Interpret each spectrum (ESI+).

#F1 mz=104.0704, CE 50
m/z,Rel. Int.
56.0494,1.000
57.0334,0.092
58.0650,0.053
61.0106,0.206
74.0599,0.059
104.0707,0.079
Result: Composition C4H10NO2+; not identified further. Estimated probability 1.00. Retention time: 9.5 min.
Peak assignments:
- 56.0494 C3H6N+ loss of CH4O2
- 57.0334 C3H5O+ loss of CH5NO
- 58.0650 C3H8N+ loss of CH2O2
- 74.0599 C3H8NO+ loss of CH2O
- 104.0707 C4H10NO2+ precursor

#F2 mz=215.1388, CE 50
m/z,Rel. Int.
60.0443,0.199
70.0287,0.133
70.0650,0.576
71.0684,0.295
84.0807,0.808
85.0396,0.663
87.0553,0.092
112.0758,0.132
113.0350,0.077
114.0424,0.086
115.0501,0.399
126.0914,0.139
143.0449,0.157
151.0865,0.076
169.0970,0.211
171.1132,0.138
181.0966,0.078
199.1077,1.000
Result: Composition C10H19N2O3+; not identified further. Estimated probability 0.97. Retention time: 9.5 min.
Peak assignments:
- 60.0443 C2H6NO+ loss of C8H13NO2
- 70.0287 C3H4NO+ loss of C7H15NO2
- 70.0650 C4H8N+ loss of C6H11NO3
- 84.0807 C5H10N+ loss of C5H9NO3
- 85.0396 C3H5N2O+ loss of C7H14O2
- 87.0553 C3H7N2O+ loss of C7H12O2
- 112.0758 C6H10NO+ loss of C4H9NO2
- 113.0350 C4H5N2O2+ loss of C6H14O
- 115.0501 C4H7N2O2+ loss of C6H12O
- 126.0914 C7H12NO+ loss of C3H7NO2
- 143.0449 C5H7N2O3+ loss of C5H12
- 151.0865 C8H11N2O+ loss of C2H8O2
- 169.0970 C8H13N2O2+ loss of C2H6O
- 171.1132 C8H15N2O2+ loss of C2H4O
- 181.0966 C9H13N2O2+ loss of CH6O
- 199.1077 C9H15N2O3+ loss of CH4

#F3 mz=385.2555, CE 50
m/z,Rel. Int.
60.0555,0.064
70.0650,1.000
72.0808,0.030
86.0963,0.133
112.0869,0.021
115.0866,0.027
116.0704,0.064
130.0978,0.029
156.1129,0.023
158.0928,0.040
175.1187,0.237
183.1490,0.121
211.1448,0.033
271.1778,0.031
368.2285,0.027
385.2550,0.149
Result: Likely formula C17H32N6O4 ([M+H]+, ion C17H33N6O4+). Estimated probability 1.00. Retention time: 9.5 min.
Peak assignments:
- 70.0650 C4H8N+
- 86.0963 C5H12N+
- 116.0704 C5H10NO2+
- 175.1187 C6H15N4O2+
- 183.1490 C10H19N2O+
- 385.2550 C17H33N6O4+ precursor
Ranked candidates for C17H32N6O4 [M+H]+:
- prolylisoleucylarginine, CCC(C)C(NC(=O)C1CCCN1)C(=O)NC(CCCN=C(N)N)C(=O)O, p=0.34
- Pro-Leu-Arg, CC(C)CC(NC(=O)C1CCCN1)C(=O)NC(CCCN=C(N)N)C(=O)O, p=0.05
- not listed, p=0.61

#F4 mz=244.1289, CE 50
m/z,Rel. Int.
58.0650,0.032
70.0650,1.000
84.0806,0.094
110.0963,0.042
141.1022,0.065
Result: Composition C10H18N3O4+; not identified further. Estimated probability 1.00. Retention time: 9.5 min.
Peak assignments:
- 70.0650 C4H8N+ loss of C6H10N2O4
- 84.0806 C5H10N+ loss of C5H8N2O4
- 110.0963 C7H12N+ loss of C3H6N2O4
- 141.1022 C7H13N2O+ loss of C3H5NO3

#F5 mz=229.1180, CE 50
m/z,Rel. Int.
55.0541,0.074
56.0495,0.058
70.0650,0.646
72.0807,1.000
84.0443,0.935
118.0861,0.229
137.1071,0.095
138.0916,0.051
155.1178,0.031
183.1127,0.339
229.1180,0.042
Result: Composition C10H17N2O4+; not identified further. Class: Carboxylic acids and derivatives. Estimated probability 1.00. Retention time: 9.5 min.
Peak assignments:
- 55.0541 C4H7+ loss of C6H10N2O4
- 56.0495 C3H6N+ loss of C7H11NO4
- 70.0650 C4H8N+ loss of C6H9NO4
- 72.0807 C4H10N+ loss of C6H7NO4
- 84.0443 C4H6NO+ loss of C6H11NO3
- 118.0861 C5H12NO2+ loss of C5H5NO2
- 137.1071 C8H13N2+ loss of C2H4O4
- 138.0916 C8H12NO+ loss of C2H5NO3
- 183.1127 C9H15N2O2+ loss of CH2O2
- 229.1180 C10H17N2O4+ precursor
Ranked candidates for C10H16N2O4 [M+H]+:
- Pyroglutamylvaline, CC(C)C(NC(=O)C1CCC(=O)N1)C(=O)O, p=0.29
- 3-(3,6-dioxo-5-propan-2-ylpiperazin-2-yl)propanoic acid, CC(C)C1NC(=O)C(CCC(=O)O)NC1=O, p=0.07
- not listed, p=0.64

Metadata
Sample origin: Escherichia coli
MS platform: Thermo Orbitrap Exploris 240
Sample metadata: treatment: untreated growth control; material: culture supernatant; time: 2 h; strain: clinical isolate; timepoint: 2h; sample source: E coli bacteria medium supernatant
Title: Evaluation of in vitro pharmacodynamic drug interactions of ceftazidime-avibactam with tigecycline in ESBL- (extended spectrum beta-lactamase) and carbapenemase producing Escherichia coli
